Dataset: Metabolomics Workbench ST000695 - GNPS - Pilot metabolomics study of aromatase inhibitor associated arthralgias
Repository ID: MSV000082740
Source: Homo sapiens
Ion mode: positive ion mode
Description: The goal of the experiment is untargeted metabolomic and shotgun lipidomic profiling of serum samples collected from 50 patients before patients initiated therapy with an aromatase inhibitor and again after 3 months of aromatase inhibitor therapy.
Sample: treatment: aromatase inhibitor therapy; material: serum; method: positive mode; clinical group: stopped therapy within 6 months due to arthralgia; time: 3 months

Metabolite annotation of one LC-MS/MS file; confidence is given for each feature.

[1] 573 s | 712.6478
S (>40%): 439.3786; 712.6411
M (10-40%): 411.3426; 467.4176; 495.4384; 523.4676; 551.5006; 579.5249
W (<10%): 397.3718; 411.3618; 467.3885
triacylglycerol; TG 40:0; C43H82O6; [M+NH4]+.
Peak assignments: 439.3786: C27H51O4+; 495.4384: C31H59O4+; 551.5006: C35H67O4+; 712.6411: C43H86NO6+ precursor

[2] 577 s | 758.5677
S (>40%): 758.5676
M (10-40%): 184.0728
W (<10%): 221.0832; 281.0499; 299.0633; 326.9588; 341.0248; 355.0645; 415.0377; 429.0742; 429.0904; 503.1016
phosphatidylcholine; PC 34:2; C42H80NO8P; [M+H]+.
Peak assignments: 184.0728: C5H15NO4P+; 758.5676: C42H81NO8P+ precursor

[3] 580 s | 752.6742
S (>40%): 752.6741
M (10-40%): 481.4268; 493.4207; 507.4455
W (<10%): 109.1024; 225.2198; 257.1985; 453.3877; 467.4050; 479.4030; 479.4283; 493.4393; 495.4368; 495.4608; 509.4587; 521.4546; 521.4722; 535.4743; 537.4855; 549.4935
Lipid: TG 43:1 (C46H86O6, [M+NH4]+).
Peak assignments: 481.4268: C30H57O4+; 509.4587: C32H61O4+; 521.4546: C33H61O4+; 535.4743: C34H63O4+; 537.4855: C34H65O4+; 752.6741: C46H90NO6+ precursor

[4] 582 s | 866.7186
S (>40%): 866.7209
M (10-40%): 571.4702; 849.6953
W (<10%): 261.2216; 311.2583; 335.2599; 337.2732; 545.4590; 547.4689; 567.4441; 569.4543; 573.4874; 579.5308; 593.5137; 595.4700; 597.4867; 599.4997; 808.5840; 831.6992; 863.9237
Level 3: TG 52:7 | C55H92O6 | [M+NH4]+.
Peak assignments: 261.2216: C18H29O+; 311.2583: C19H35O3+; 335.2599: C21H35O3+; 337.2732: C21H37O3+; 545.4590: C35H61O4+; 547.4689: C35H63O4+; 567.4441: C37H59O4+; 569.4543: C37H61O4+; 571.4702: C37H63O4+; 573.4874: C37H65O4+; 579.5308: C37H71O4+; 593.5137: C37H69O5+; 595.4700: C39H63O4+; 597.4867: C39H65O4+; 599.4997: C39H67O4+; 849.6953: C55H93O6+ loss of NH3; 866.7209: C55H96NO6+ precursor

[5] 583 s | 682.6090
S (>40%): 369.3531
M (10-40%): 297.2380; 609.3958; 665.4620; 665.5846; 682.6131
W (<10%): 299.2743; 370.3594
Lipid CE 18:2;O (C45H76O3, [M+NH4]+); chains and positions are not fixed. Estimated probability 0.94.
Peak assignments: 369.3531: C27H45+; 665.5846: C45H77O3+ loss of NH3; 682.6131: C45H80NO3+ precursor

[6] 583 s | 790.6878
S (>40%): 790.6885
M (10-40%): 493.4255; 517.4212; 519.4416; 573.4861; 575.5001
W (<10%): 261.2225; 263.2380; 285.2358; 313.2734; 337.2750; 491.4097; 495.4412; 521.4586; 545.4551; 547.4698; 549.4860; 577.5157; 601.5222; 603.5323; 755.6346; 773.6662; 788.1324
triacylglycerol; TG 46:3; C49H88O6; [M+NH4]+.
Peak assignments: 261.2225: C18H29O+; 263.2380: C18H31O+; 313.2734: C19H37O3+; 337.2750: C21H37O3+; 491.4097: C31H55O4+; 493.4255: C31H57O4+; 495.4412: C31H59O4+; 519.4416: C33H59O4+; 521.4586: C33H61O4+; 545.4551: C35H61O4+; 547.4698: C35H63O4+; 549.4860: C35H65O4+; 573.4861: C37H65O4+; 575.5001: C37H67O4+; 577.5157: C37H69O4+; 601.5222: C39H69O4+; 603.5323: C39H71O4+; 773.6662: C49H89O6+ loss of NH3; 790.6885: C49H92NO6+ precursor

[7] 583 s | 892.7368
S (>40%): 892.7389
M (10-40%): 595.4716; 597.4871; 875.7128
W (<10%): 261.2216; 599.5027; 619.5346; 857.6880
[M+NH4]+ of TG 54:8, C57H94O6 (rule-based lipid annotation).
Peak assignments: 261.2216: C18H29O+; 595.4716: C39H63O4+; 597.4871: C39H65O4+; 599.5027: C39H67O4+; 875.7128: C57H95O6+ loss of NH3; 892.7389: C57H98NO6+ precursor

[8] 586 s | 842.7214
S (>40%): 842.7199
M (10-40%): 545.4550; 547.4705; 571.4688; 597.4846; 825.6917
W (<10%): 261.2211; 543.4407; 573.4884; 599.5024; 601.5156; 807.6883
Lipid: TG 50:5 (C53H92O6, [M+NH4]+). Sum composition; the individual chains are not resolved.
Peak assignments: 261.2211: C18H29O+; 543.4407: C35H59O4+; 545.4550: C35H61O4+; 547.4705: C35H63O4+; 571.4688: C37H63O4+; 573.4884: C37H65O4+; 597.4846: C39H65O4+; 599.5024: C39H67O4+; 807.6883: C53H91O5+ loss of H2O + NH3; 825.6917: C53H93O6+ loss of NH3; 842.7199: C53H96NO6+ precursor

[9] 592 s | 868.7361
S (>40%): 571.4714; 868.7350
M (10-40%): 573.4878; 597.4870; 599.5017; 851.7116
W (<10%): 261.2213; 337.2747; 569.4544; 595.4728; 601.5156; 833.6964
[M+NH4]+ of TG 52:6, C55H94O6 (rule-based lipid annotation). Only the total of carbons and double bonds is known.
Peak assignments: 261.2213: C18H29O+; 569.4544: C37H61O4+; 571.4714: C37H63O4+; 573.4878: C37H65O4+; 595.4728: C39H63O4+; 597.4870: C39H65O4+; 599.5017: C39H67O4+; 833.6964: C55H93O5+ loss of H2O + NH3; 851.7116: C55H95O6+ loss of NH3; 868.7350: C55H98NO6+ precursor

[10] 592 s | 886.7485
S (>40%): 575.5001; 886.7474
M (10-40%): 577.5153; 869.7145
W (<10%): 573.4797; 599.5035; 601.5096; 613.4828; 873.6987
Ion formula probably C55H100NO7+.
Peak assignments: 575.5001: C37H67O4+; 577.5153: C37H69O4+; 599.5035: C39H67O4+; 613.4828: C39H65O5+; 886.7474: C55H100NO7+ precursor

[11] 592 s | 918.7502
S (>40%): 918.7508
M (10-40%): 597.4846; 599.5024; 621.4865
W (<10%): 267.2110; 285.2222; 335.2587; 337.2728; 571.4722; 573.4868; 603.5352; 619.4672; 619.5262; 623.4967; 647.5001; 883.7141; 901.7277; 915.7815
Lipid: TG 56:9 (C59H96O6, [M+NH4]+).
Peak assignments: 285.2222: C20H29O+; 337.2728: C21H37O3+; 573.4868: C37H65O4+; 597.4846: C39H65O4+; 599.5024: C39H67O4+; 619.5262: C39H71O5+; 621.4865: C41H65O4+; 647.5001: C43H67O4+; 901.7277: C59H97O6+ loss of NH3; 918.7508: C59H100NO6+ precursor

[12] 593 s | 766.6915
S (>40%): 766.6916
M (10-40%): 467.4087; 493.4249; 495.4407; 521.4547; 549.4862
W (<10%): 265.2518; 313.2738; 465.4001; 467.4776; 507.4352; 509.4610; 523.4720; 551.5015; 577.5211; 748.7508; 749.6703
triacylglycerol; TG 44:1; C47H88O6; [M+NH4]+.
Peak assignments: 467.4087: C29H55O4+; 493.4249: C31H57O4+; 495.4407: C31H59O4+; 521.4547: C33H61O4+; 523.4720: C33H63O4+; 549.4862: C35H65O4+; 551.5015: C35H67O4+; 577.5211: C37H69O4+; 749.6703: C47H89O6+ loss of NH3; 766.6916: C47H92NO6+ precursor
